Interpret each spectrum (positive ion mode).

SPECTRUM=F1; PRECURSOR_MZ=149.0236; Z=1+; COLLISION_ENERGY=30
ion 149.0235: 100 (precursor),
ion 121.0285: 22 (C7H5O2+ (CO lost)),
ion 121.0395: 5,
ion 93.0334: 4 (C6H5O+ (C2O2 lost)),
ion 111.0440: 2
Ion formula C8H5O3+; adduct and structure open. Elutes at 10.4 min.

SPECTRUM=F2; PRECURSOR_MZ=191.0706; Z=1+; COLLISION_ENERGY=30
ion 149.0236: 100 (C8H5O3+ (C3H6 lost))
Ion formula C11H11O3+; adduct and structure open. Elutes at 10.4 min.

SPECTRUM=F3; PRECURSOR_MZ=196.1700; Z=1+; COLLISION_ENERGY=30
ion 196.1698: 100 (precursor),
ion 95.0860: 1 (C7H11+),
ion 84.0445: 1 (C4H6NO+),
ion 81.0700: 1 (C6H9+)
Ion formula C12H22NO+; adduct and structure open. Elutes at 10.5 min.

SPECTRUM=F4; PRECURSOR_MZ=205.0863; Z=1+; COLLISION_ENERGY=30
ion 149.0236: 100 (C8H5O3+ (C4H8 lost))
Ion formula C12H13O3+; adduct and structure open. Elutes at 10.5 min.

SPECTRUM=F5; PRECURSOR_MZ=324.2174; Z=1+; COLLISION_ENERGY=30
ion 149.0237: 100 (C8H5O3+),
ion 80.9482: 12,
ion 219.2083: 11,
ion 156.1635: 7
Ion formula C18H30NO4+; adduct and structure open. Likely class: Benzene and substituted derivatives. Elutes at 10.5 min.
Possible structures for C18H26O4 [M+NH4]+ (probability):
- Dipentyl phthalate, CCCCCOC(=O)c1ccccc1C(=O)OCCCCC (0.10)
- something else (0.90)

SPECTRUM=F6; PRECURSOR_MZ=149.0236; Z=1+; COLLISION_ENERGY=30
ion 149.0235: 100 (precursor),
ion 121.0285: 26 (C7H5O2+ (CO lost)),
ion 121.0395: 6,
ion 93.0336: 3 (C6H5O+ (C2O2 lost)),
ion 111.0439: 1
Ion formula C8H5O3+; adduct and structure open. Elutes at 10.5 min.

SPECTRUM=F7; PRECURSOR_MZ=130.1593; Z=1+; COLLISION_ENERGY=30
ion 130.1592: 100 (precursor),
ion 88.1122: 51 (C5H14N+ (C3H6 lost)),
ion 74.0966: 9 (C4H12N+ (C4H8 lost))
Ion formula C8H20N+; adduct and structure open. Likely class: Organonitrogen compounds. Elutes at 10.5 min.

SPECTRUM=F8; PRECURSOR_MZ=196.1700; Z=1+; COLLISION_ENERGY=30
ion 196.1699: 100 (precursor),
ion 81.0701: 1 (C6H9+),
ion 84.0446: 1 (C4H6NO+),
ion 95.0856: 1 (C7H11+)
Ion formula C12H22NO+; adduct and structure open. Elutes at 10.5 min.

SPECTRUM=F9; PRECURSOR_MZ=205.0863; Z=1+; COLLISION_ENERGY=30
ion 149.0235: 100 (C8H5O3+ (C4H8 lost))
Ion formula C12H13O3+; adduct and structure open. Elutes at 10.5 min.

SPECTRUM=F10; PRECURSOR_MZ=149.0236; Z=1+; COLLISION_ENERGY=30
ion 149.0236: 100 (precursor),
ion 121.0285: 24 (C7H5O2+ (CO lost)),
ion 121.0395: 5,
ion 93.0336: 3 (C6H5O+ (C2O2 lost)),
ion 111.0438: 1
Ion formula C8H5O3+; adduct and structure open. Elutes at 10.5 min.

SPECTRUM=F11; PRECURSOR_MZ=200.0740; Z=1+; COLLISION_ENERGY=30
ion 200.0740: 100 (precursor),
ion 182.0633: 36 (C9H12NOS+ (H2O lost)),
ion 141.0007: 27 (C6H5O2S+ (C3H9N lost)),
ion 158.0272: 14 (C6H8NO2S+ (C3H6 lost)),
ion 95.0492: 9 (C6H7O+),
ion 107.0730: 5 (C7H9N+•),
ion 105.0448: 4
Tentative composition C9H14NO2S+. Elutes at 10.5 min.

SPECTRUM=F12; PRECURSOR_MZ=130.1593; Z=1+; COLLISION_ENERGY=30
ion 130.1592: 100 (precursor),
ion 88.1122: 55 (C5H14N+ (C3H6 lost)),
ion 74.0967: 11 (C4H12N+ (C4H8 lost))
Ion formula C8H20N+; adduct and structure open. Likely class: Organonitrogen compounds. Elutes at 10.5 min.

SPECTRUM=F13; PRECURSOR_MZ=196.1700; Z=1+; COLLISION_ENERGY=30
ion 196.1698: 100 (precursor),
ion 84.0446: 1 (C4H6NO+),
ion 95.0856: 1 (C7H11+),
ion 81.0700: 1 (C6H9+)
Ion formula C12H22NO+; adduct and structure open. Elutes at 10.5 min.

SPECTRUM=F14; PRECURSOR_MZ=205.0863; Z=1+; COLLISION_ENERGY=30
ion 149.0235: 100 (C8H5O3+ (C4H8 lost))
Ion formula C12H13O3+; adduct and structure open. Elutes at 10.5 min.

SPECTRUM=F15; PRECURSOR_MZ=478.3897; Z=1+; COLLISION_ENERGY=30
ion 88.1123: 100 (C5H14N+)
Ion formula C29H52NO4+; adduct and structure open. Elutes at 10.6 min.

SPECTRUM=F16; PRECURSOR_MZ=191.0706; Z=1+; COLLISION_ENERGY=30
ion 149.0235: 100 (C8H5O3+ (C3H6 lost))
Ion formula C11H11O3+; adduct and structure open. Elutes at 10.6 min.
Possible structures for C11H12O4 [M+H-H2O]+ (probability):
- 2-propoxycarbonylbenzoic acid, CCCOC(=O)c1ccccc1C(=O)O (0.30)
- something else (0.70)

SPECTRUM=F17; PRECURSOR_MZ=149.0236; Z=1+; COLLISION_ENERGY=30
ion 149.0235: 100 (precursor),
ion 121.0285: 24 (C7H5O2+ (CO lost)),
ion 121.0395: 5,
ion 93.0334: 2 (C6H5O+ (C2O2 lost))
Ion formula C8H5O3+; adduct and structure open. Elutes at 10.6 min.

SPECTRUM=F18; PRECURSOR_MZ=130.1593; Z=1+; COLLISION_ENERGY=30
ion 130.1592: 100 (precursor),
ion 88.1122: 52 (C5H14N+ (C3H6 lost)),
ion 74.0966: 11 (C4H12N+ (C4H8 lost))
Ion formula C8H20N+; adduct and structure open. Elutes at 10.6 min.

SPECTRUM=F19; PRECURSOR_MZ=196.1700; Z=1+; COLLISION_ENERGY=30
ion 196.1699: 100 (precursor),
ion 84.0446: 1 (C4H6NO+),
ion 95.0858: 1 (C7H11+),
ion 81.0698: 1 (C6H9+)
Ion formula C12H22NO+; adduct and structure open. Elutes at 10.6 min.

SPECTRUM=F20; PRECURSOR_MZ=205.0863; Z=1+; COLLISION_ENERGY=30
ion 149.0235: 100 (C8H5O3+ (C4H8 lost))
Ion formula C12H13O3+; adduct and structure open. Elutes at 10.6 min.

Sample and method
Source: Arabidopsis thaliana
Instrument: Thermo Q Exactive HF hybrid Orbitrap
Method: lipidomics, CSH C18, positive mode
Material: plant tissue
Title: Arabidopsis Nit1 knockout metabolomics
Accession: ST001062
